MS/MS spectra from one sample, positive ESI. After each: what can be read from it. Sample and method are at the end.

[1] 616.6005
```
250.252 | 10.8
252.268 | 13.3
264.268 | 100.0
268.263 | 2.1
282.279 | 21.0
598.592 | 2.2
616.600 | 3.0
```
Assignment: Fragments are those of a ceramide. Mass fits Cer 18:1;O2/23:1, C41H79NO3, as [M+H-H2O]+. Eluted at 3809 s.
Peaks: m/z 250.252 C17H32N+; m/z 252.268 C17H34N+; m/z 264.268 C18H34N+; m/z 282.279 C18H36NO+; m/z 616.600 precursor

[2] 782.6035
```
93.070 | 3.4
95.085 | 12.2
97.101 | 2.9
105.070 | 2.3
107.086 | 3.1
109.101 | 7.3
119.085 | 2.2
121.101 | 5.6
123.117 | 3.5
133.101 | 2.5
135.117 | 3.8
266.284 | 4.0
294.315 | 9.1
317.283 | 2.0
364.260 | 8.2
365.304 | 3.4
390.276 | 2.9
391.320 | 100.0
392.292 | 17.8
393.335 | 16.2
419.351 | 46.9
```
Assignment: Ion formula C45H85NO7P+; adduct and structure open. Class: Glycerophospholipids. Estimated probability 1.00. Eluted at 3743 s.
Peaks: m/z 95.085 C7H11+; m/z 109.101 C8H13+; m/z 121.101 C9H13+; m/z 294.315 C20H40N+; m/z 364.260 C18H39NO4P+; m/z 391.320 C25H43O3+; m/z 392.292 C20H43NO4P+; m/z 393.335 C25H45O3+; m/z 419.351 C27H47O3+

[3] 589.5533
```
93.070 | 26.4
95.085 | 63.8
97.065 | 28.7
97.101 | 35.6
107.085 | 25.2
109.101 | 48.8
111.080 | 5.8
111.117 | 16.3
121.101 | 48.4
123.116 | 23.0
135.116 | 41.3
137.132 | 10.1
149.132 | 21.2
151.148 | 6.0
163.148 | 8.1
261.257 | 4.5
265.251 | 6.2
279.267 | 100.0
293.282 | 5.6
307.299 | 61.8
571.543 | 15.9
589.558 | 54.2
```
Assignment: Ion formula C39H73O3+; adduct and structure open. Estimated probability 0.99. Eluted at 3665 s.
Peaks: m/z 93.070 C7H9+; m/z 95.085 C7H11+; m/z 97.065 C6H9O+; m/z 97.101 C7H13+; m/z 107.085 C8H11+; m/z 109.101 C8H13+; m/z 111.080 C7H11O+; m/z 111.117 C8H15+; m/z 121.101 C9H13+; m/z 123.116 C9H15+; m/z 135.116 C10H15+; m/z 137.132 C10H17+; m/z 149.132 C11H17+; m/z 151.148 C11H19+; m/z 163.148 C12H19+; m/z 261.257 C19H33+; m/z 265.251 C18H33O+; m/z 279.267 C19H35O+; m/z 293.282 C20H37O+; m/z 307.299 C21H39O+; m/z 571.543 C39H71O2+ loss of H2O; m/z 589.558 precursor

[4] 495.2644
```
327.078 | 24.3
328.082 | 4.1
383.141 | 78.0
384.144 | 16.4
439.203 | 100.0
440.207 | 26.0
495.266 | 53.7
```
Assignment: Ion formula C30H40O4P+; adduct and structure open. Class: Organic phosphoric acids and derivatives. Estimated probability 1.00. Eluted at 3588 s.
Peaks: m/z 327.078 C18H16O4P+; m/z 383.141 C22H24O4P+; m/z 439.203 C26H32O4P+ loss of C4H8; m/z 495.266 precursor

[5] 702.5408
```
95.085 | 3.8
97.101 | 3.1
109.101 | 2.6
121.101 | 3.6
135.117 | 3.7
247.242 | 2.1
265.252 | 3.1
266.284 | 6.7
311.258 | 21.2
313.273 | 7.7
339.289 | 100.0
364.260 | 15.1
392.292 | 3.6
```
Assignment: Likely formula C39H76NO7P ([M+H]+, ion C39H77NO7P+). Estimated probability 0.99. Eluted at 3555 s.
Peaks: m/z 266.284 C18H36N+; m/z 311.258 C19H35O3+; m/z 313.273 C19H37O3+; m/z 339.289 C21H39O3+; m/z 364.260 C18H39NO4P+

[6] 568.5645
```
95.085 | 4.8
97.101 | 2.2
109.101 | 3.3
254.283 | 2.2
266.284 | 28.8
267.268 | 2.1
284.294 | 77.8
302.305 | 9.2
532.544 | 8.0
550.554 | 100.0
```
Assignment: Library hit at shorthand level: Cer 36:0;O2 | C36H73NO3 | [M+H]+. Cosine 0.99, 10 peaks. Eluted at 3644 s.
Peaks: m/z 95.085 C7H11+; m/z 97.101 C7H13+; m/z 109.101 C8H13+; m/z 254.283 C17H36N+; m/z 266.284 C18H36N+; m/z 284.294 C18H38NO+; m/z 302.305 C18H40NO2+; m/z 532.544 C36H70NO+ loss of 2 H2O; m/z 550.554 C36H72NO2+ loss of H2O

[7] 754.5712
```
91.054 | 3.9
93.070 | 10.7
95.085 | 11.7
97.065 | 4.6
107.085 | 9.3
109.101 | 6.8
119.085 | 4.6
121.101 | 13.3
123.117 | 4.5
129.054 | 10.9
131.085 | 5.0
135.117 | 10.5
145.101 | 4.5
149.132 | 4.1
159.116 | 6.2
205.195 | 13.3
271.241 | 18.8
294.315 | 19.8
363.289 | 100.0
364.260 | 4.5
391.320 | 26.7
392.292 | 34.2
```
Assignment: Ion formula C43H81NO7P+; adduct and structure open. Class: Glycerophospholipids. Estimated probability 1.00. Eluted at 3667 s.
Peaks: m/z 93.070 C7H9+; m/z 95.085 C7H11+; m/z 97.065 C6H9O+; m/z 107.085 C8H11+; m/z 109.101 C8H13+; m/z 119.085 C9H11+; m/z 121.101 C9H13+; m/z 123.117 C9H15+; m/z 129.054 C6H9O3+; m/z 131.085 C10H11+; m/z 135.117 C10H15+; m/z 145.101 C11H13+; m/z 149.132 C11H17+; m/z 159.116 C12H15+; m/z 205.195 C15H25+; m/z 271.241 C20H31+; m/z 294.315 C20H40N+; m/z 363.289 C23H39O3+; m/z 364.260 C18H39NO4P+; m/z 391.320 C25H43O3+; m/z 392.292 C20H43NO4P+

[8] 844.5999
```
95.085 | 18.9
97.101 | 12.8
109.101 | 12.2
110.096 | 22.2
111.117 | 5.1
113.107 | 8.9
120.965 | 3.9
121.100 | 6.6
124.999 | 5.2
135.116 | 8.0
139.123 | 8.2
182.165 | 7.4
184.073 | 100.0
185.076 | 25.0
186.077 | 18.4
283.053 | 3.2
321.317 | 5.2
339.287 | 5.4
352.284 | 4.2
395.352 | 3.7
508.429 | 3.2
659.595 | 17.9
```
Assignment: Likely formula C46H86NO10P ([M+H]+, ion C46H87NO10P+). Class: Glycerophospholipids. Estimated probability 0.92. Eluted at 3615 s.
Peaks: m/z 95.085 C7H11+; m/z 97.101 C7H13+; m/z 109.101 C8H13+; m/z 110.096 C7H12N+; m/z 111.117 C8H15+; m/z 121.100 C9H13+; m/z 124.999 C2H6O4P+; m/z 135.116 C10H15+; m/z 184.073 C5H15NO4P+; m/z 352.284 C21H38NO3+; m/z 659.595 C43H79O4+

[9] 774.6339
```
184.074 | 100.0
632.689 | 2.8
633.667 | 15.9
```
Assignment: ether phosphatidylcholine; PC O-36:1; C44H88NO7P; [M+H]+. Sum composition; the individual chains are not resolved. Eluted at 3668 s.
Peaks: m/z 184.074 C5H15NO4P+

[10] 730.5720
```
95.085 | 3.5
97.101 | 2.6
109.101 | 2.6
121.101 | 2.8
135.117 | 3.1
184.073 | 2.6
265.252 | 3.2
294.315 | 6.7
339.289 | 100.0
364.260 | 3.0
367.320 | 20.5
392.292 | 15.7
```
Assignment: Ion formula C41H81NO7P+; adduct and structure open. Class: Glycerophospholipids. Estimated probability 0.99. Eluted at 3716 s.
Peaks: m/z 294.315 C20H40N+; m/z 339.289 C21H39O3+; m/z 367.320 C23H43O3+; m/z 392.292 C20H43NO4P+

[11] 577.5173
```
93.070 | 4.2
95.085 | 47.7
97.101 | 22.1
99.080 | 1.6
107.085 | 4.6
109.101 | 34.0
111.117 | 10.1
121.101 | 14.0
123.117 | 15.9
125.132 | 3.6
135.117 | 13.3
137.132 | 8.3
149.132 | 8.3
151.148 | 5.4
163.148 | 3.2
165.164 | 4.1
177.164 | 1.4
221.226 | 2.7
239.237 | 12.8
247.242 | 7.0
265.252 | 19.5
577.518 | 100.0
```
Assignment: Ion formula C37H69O4+; adduct and structure open. Class: Glycerolipids. Estimated probability 1.00. Eluted at 3721 s.
Peaks: m/z 93.070 C7H9+; m/z 95.085 C7H11+; m/z 97.101 C7H13+; m/z 107.085 C8H11+; m/z 109.101 C8H13+; m/z 111.117 C8H15+; m/z 121.101 C9H13+; m/z 123.117 C9H15+; m/z 125.132 C9H17+; m/z 135.117 C10H15+; m/z 137.132 C10H17+; m/z 149.132 C11H17+; m/z 151.148 C11H19+; m/z 163.148 C12H19+; m/z 165.164 C12H21+; m/z 221.226 C16H29+; m/z 239.237 C16H31O+; m/z 247.242 C18H31+; m/z 265.252 C18H33O+; m/z 577.518 precursor

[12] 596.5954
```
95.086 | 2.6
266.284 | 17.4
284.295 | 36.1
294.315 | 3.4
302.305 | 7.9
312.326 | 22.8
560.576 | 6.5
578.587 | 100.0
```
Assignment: [M+H]+ of Cer 38:0;O2, C38H77NO3; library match, given at the level the spectrum supports. Eluted at 3788 s.
Peaks: m/z 95.086 C7H11+; m/z 266.284 C18H36N+; m/z 284.295 C18H38NO+; m/z 294.315 C20H40N+; m/z 302.305 C18H40NO2+; m/z 312.326 C20H42NO+; m/z 560.576 C38H74NO+ loss of 2 H2O; m/z 578.587 C38H76NO2+ loss of H2O

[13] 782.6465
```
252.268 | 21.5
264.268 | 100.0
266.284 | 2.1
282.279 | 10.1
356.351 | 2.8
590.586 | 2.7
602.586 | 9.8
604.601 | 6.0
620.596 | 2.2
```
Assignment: hexosylceramide; HexCer 18:1;O2/22:1; C46H87NO8; [M+H]+. Eluted at 3683 s.
Peaks: m/z 252.268 C17H34N+; m/z 264.268 C18H34N+; m/z 282.279 C18H36NO+; m/z 602.586 C40H76NO2+; m/z 604.601 C40H78NO2+

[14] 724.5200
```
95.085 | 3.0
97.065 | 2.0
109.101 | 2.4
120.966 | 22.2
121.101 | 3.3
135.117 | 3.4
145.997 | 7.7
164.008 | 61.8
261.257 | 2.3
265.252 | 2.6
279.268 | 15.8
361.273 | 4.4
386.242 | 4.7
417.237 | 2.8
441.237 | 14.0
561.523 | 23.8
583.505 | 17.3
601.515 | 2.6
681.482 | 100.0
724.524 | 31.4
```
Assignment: Likely formula C39H76NO7P ([M+Na]+, ion C39H76NNaO7P+). Class: Glycerophospholipids. Estimated probability 0.97. Eluted at 3508 s.
Peaks: m/z 145.997 C2H6NNaO3P+; m/z 164.008 C2H8NNaO4P+; m/z 279.268 C19H35O+; m/z 386.242 C18H38NNaO4P+; m/z 441.237 C21H39NaO6P+; m/z 583.505 C37H68NaO3+; m/z 681.482 C37H71NaO7P+ loss of C2H5N; m/z 724.524 precursor

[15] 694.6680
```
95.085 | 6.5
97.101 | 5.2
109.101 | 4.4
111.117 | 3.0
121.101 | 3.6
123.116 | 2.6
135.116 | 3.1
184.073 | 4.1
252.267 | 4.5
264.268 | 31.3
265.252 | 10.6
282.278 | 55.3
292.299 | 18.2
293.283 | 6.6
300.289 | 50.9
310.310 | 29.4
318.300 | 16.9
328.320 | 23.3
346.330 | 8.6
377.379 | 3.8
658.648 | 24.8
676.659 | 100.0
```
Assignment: Likely formula C44H87NO4 ([M+H]+, ion C44H88NO4+). Class: Sphingolipids. Estimated probability 0.98. Eluted at 3791 s.
Peaks: m/z 95.085 C7H11+; m/z 97.101 C7H13+; m/z 109.101 C8H13+; m/z 252.267 C17H34N+; m/z 264.268 C18H34N+; m/z 265.252 C18H33O+; m/z 282.278 C18H36NO+; m/z 292.299 C20H38N+; m/z 293.283 C20H37O+; m/z 300.289 C18H38NO2+; m/z 310.310 C20H40NO+; m/z 318.300 C18H40NO3+; m/z 328.320 C20H42NO2+; m/z 346.330 C20H44NO3+; m/z 658.648 C44H84NO2+ loss of 2 H2O; m/z 676.659 C44H86NO3+ loss of H2O

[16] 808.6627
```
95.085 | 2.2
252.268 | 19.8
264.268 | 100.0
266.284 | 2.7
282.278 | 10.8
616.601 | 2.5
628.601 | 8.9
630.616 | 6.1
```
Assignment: Level 3: HexCer 18:1;O2/24:2 | C48H89NO8 | [M+H]+. Eluted at 3687 s.
Peaks: m/z 252.268 C17H34N+; m/z 264.268 C18H34N+; m/z 282.278 C18H36NO+; m/z 628.601 C42H78NO2+; m/z 630.616 C42H80NO2+

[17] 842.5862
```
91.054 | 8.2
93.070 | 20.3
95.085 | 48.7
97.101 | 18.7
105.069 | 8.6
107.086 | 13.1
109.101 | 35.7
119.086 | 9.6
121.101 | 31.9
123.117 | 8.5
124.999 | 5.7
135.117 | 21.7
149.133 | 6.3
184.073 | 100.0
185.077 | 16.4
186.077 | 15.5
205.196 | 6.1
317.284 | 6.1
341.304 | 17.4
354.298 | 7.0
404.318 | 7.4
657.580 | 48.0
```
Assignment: Fragments are those of a phosphatidylserine. Mass fits PS 40:3, C46H84NO10P, as [M+H]+. Eluted at 3544 s.
Peaks: m/z 91.054 C7H7+; m/z 93.070 C7H9+; m/z 95.085 C7H11+; m/z 97.101 C7H13+; m/z 105.069 C8H9+; m/z 107.086 C8H11+; m/z 109.101 C8H13+; m/z 119.086 C9H11+; m/z 121.101 C9H13+; m/z 123.117 C9H15+; m/z 135.117 C10H15+; m/z 149.133 C11H17+; m/z 205.196 C15H25+; m/z 317.284 C22H37O+; m/z 341.304 C21H41O3+; m/z 657.580 C43H77O4+

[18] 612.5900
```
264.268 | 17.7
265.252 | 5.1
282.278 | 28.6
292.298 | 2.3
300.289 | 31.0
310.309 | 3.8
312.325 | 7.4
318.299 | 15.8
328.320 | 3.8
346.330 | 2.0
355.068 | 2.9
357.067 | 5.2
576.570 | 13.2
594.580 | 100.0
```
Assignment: Likely formula C38H77NO4 ([M+H]+, ion C38H78NO4+). Estimated probability 1.00. Eluted at 3659 s.
Peaks: m/z 264.268 C18H34N+; m/z 265.252 C18H33O+; m/z 282.278 C18H36NO+; m/z 300.289 C18H38NO2+; m/z 312.325 C20H42NO+; m/z 318.299 C18H40NO3+; m/z 576.570 C38H74NO2+ loss of 2 H2O; m/z 594.580 C38H76NO3+ loss of H2O

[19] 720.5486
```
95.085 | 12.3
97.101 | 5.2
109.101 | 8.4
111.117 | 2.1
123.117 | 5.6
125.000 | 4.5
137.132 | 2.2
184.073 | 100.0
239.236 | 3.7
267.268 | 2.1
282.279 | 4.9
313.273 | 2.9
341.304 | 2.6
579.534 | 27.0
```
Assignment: Ion formula C39H79NO8P+; adduct and structure open. Class: Glycerophospholipids. Estimated probability 0.99. Eluted at 3547 s.
Peaks: m/z 95.085 C7H11+; m/z 97.101 C7H13+; m/z 109.101 C8H13+; m/z 123.117 C9H15+; m/z 125.000 C2H6O4P+; m/z 184.073 C5H15NO4P+; m/z 282.279 C18H36NO+; m/z 579.534 C37H71O4+

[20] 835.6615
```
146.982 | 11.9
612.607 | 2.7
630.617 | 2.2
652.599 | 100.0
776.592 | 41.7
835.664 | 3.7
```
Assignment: Lipid SM 42:2;O2 (C47H93N2O6P, [M+Na]+); chains and positions are not fixed. Estimated probability 0.95. Eluted at 3679 s.
Peaks: m/z 146.982 C2H5NaO4P+; m/z 776.592 C44H84NNaO6P+ loss of C3H9N; m/z 835.664 precursor

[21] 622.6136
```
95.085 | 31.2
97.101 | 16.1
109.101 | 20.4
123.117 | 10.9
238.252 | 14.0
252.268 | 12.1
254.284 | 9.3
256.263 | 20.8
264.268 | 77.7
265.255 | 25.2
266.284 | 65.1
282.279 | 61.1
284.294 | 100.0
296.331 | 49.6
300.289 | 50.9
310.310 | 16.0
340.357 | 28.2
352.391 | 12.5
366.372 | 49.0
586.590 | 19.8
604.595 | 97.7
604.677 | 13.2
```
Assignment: Head-group and chain ions give ceramide: Cer 18:1;O2/22:0, C40H79NO3, [M+H]+. Double-bond positions are not determined. Eluted at 3796 s.
Peaks: m/z 95.085 C7H11+; m/z 97.101 C7H13+; m/z 109.101 C8H13+; m/z 123.117 C9H15+; m/z 238.252 C16H32N+; m/z 252.268 C17H34N+; m/z 254.284 C17H36N+; m/z 256.263 C16H34NO+; m/z 264.268 C18H34N+; m/z 266.284 C18H36N+; m/z 282.279 C18H36NO+; m/z 284.294 C18H38NO+; m/z 296.331 C20H42N+; m/z 300.289 C18H38NO2+; m/z 310.310 C20H40NO+; m/z 340.357 C22H46NO+; m/z 366.372 C24H48NO+; m/z 586.590 C40H76NO+ loss of 2 H2O

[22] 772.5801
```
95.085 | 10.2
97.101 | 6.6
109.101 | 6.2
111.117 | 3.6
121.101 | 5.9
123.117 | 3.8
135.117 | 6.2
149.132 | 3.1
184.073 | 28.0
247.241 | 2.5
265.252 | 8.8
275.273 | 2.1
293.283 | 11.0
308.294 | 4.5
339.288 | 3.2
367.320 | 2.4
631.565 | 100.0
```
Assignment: Ion formula C43H83NO8P+; adduct and structure open. Estimated probability 1.00. Eluted at 3592 s.
Peaks: m/z 95.085 C7H11+; m/z 97.101 C7H13+; m/z 109.101 C8H13+; m/z 121.101 C9H13+; m/z 135.117 C10H15+; m/z 184.073 C5H15NO4P+; m/z 265.252 C18H33O+; m/z 293.283 C20H37O+; m/z 308.294 C20H38NO+; m/z 631.565 C41H75O4+

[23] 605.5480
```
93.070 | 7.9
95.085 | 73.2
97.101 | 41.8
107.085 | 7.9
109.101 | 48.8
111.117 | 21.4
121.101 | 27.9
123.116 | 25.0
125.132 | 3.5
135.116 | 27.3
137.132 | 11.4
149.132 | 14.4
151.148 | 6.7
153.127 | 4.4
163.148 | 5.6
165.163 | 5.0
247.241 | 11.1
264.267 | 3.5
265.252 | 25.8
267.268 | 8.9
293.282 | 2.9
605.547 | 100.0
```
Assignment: Likely formula C39H74O5 ([M+H-H2O]+, ion C39H73O4+). Class: Glycerolipids. Estimated probability 0.95. Eluted at 3553 s.
Peaks: m/z 93.070 C7H9+; m/z 95.085 C7H11+; m/z 97.101 C7H13+; m/z 107.085 C8H11+; m/z 109.101 C8H13+; m/z 111.117 C8H15+; m/z 121.101 C9H13+; m/z 123.116 C9H15+; m/z 125.132 C9H17+; m/z 135.116 C10H15+; m/z 137.132 C10H17+; m/z 149.132 C11H17+; m/z 151.148 C11H19+; m/z 153.127 C10H17O+; m/z 163.148 C12H19+; m/z 165.163 C12H21+; m/z 247.241 C18H31+; m/z 265.252 C18H33O+; m/z 267.268 C18H35O+; m/z 605.547 precursor

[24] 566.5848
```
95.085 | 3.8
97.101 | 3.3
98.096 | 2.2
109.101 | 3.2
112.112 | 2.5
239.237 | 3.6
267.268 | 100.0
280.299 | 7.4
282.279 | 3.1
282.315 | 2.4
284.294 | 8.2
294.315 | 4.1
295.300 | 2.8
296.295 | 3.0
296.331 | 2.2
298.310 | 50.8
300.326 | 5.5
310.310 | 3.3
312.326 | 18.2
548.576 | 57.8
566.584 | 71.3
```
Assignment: Likely formula C37H75NO2 ([M+H]+, ion C37H76NO2+). Estimated probability 0.91. Eluted at 3806 s.
Peaks: m/z 267.268 C18H35O+; m/z 280.299 C19H38N+; m/z 284.294 C18H38NO+; m/z 294.315 C20H40N+; m/z 298.310 C19H40NO+; m/z 300.326 C19H42NO+; m/z 312.326 C20H42NO+; m/z 548.576 C37H74NO+ loss of H2O; m/z 566.584 precursor

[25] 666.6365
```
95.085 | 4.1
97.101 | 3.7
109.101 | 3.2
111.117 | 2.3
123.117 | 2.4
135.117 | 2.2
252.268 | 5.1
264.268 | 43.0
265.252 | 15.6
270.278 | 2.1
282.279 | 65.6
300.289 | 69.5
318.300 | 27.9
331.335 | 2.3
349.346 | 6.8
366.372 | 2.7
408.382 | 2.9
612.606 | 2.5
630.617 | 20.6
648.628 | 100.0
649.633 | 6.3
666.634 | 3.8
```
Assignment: Likely formula C42H83NO4 ([M+H]+, ion C42H84NO4+). Class: Sphingolipids. Estimated probability 1.00. Eluted at 3794 s.
Peaks: m/z 95.085 C7H11+; m/z 252.268 C17H34N+; m/z 264.268 C18H34N+; m/z 265.252 C18H33O+; m/z 282.279 C18H36NO+; m/z 300.289 C18H38NO2+; m/z 318.300 C18H40NO3+; m/z 349.346 C24H45O+; m/z 630.617 C42H80NO2+ loss of 2 H2O; m/z 648.628 C42H82NO3+ loss of H2O; m/z 666.634 precursor

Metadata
Source: Homo sapiens
Mass spectrometer: LTQ Orbitrap Velos
Preparation in this study: MPLEx chloroform/methanol extraction; lipid (organic) phase analysed by LC-MS/MS on LTQ Orbitrap Velos, positive mode, HSS T3 column.
Treatment: mock infection
Material: primary human airway epithelial cells
Time: 48 h
Method: lipidomics, positive mode, LTQ Orbitrap Velos, HSS T3 column
Extract: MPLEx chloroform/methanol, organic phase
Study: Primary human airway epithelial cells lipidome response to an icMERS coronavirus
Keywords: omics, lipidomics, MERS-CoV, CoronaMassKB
